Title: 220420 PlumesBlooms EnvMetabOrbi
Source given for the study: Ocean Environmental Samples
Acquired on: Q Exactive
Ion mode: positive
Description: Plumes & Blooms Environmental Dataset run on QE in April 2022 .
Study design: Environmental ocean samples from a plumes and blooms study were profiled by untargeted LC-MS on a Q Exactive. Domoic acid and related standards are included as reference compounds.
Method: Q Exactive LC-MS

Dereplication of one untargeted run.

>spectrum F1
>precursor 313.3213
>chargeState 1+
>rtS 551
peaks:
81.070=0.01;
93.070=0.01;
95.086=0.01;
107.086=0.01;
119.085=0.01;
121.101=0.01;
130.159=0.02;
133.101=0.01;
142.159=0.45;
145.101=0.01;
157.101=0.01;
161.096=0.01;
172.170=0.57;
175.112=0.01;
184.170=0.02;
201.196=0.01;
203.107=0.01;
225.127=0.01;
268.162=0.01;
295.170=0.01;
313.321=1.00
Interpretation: C19H41N2O+; most likely C19H40N2O as [M+H]+. No structure assigned. Likely class: Carboxylic acids and derivatives. Estimated probability 1.00.
Peaks: 142.159 C9H20N+ (loss of C10H21NO); 172.170 C10H22NO+ (loss of C9H19N); 313.321 C19H41N2O+ precursor
Ranked candidates for C19H40N2O [M+H]+: CCCCCCCCNCCC(=O)NCCCCCCCC (in silico) 0.10; none of these 0.90

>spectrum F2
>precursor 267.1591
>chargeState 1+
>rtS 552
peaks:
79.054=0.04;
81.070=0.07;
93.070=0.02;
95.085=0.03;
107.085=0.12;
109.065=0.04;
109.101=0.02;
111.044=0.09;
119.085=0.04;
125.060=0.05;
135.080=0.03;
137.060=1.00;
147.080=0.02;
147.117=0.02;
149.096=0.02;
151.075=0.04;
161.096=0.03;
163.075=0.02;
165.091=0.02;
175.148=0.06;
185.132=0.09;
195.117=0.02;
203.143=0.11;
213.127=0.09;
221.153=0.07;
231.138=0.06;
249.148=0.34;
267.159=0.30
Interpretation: Ion formula C15H23O4+; adduct and structure open. Estimated probability 1.00.
Peaks: 79.054 C6H7+ (loss of C9H16O4); 81.070 C6H9+ (loss of C9H14O4); 107.085 C8H11+ (loss of C7H12O4); 111.044 C6H7O2+ (loss of C9H16O2); 125.060 C7H9O2+ (loss of C8H14O2); 137.060 C8H9O2+ (loss of C7H14O2); 175.148 C13H19+ (loss of C2H4O4); 185.132 C14H17+ (loss of CH6O4); 203.143 C14H19O+ (loss of CH2O2 + H2O); 213.127 C15H17O+ (loss of 3 H2O); 221.153 C14H21O2+ (loss of CH2O2); 231.138 C15H19O2+ (loss of 2 H2O); 249.148 C15H21O3+ (loss of H2O); 267.159 C15H23O4+ precursor

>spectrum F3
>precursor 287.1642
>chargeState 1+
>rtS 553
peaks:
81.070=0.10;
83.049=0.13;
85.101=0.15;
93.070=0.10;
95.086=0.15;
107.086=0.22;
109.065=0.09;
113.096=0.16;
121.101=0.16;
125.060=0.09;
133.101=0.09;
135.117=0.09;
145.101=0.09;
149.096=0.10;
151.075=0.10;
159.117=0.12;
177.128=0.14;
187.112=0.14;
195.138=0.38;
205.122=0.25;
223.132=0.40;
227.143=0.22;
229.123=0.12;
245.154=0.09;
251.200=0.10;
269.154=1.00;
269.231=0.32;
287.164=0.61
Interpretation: Ion formula C18H23O3+; adduct and structure open. Estimated probability 1.00.
Peaks: 81.070 C6H9+; 83.049 C5H7O+; 85.101 C6H13+; 93.070 C7H9+ (loss of C11H14O3); 95.086 C7H11+ (loss of C11H12O3); 107.086 C8H11+ (loss of C10H12O3); 109.065 C7H9O+ (loss of C11H14O2); 113.096 C7H13O+ (loss of C11H10O2); 121.101 C9H13+ (loss of C9H10O3); 125.060 C7H9O2+ (loss of C11H14O); 133.101 C10H13+ (loss of C8H10O3); 135.117 C10H15+ (loss of C8H8O3); 145.101 C11H13+ (loss of C7H10O3); 149.096 C10H13O+ (loss of C8H10O2); 151.075 C9H11O2+ (loss of C9H12O); 159.117 C12H15+ (loss of C6H8O3); 177.128 C12H17O+ (loss of C6H6O2); 187.112 C13H15O+ (loss of C5H8O2); 195.138 C12H19O2+ (loss of C6H4O); 205.122 C13H17O2+ (loss of C5H6O); 223.132 C13H19O3+ (loss of C5H4); 227.143 C16H19O+ (loss of C2H4O2); 229.123 C15H17O2+ (loss of C3H6O); 245.154 C16H21O2+ (loss of C2H2O); 269.154 C18H21O2+ (loss of H2O); 287.164 C18H23O3+ precursor
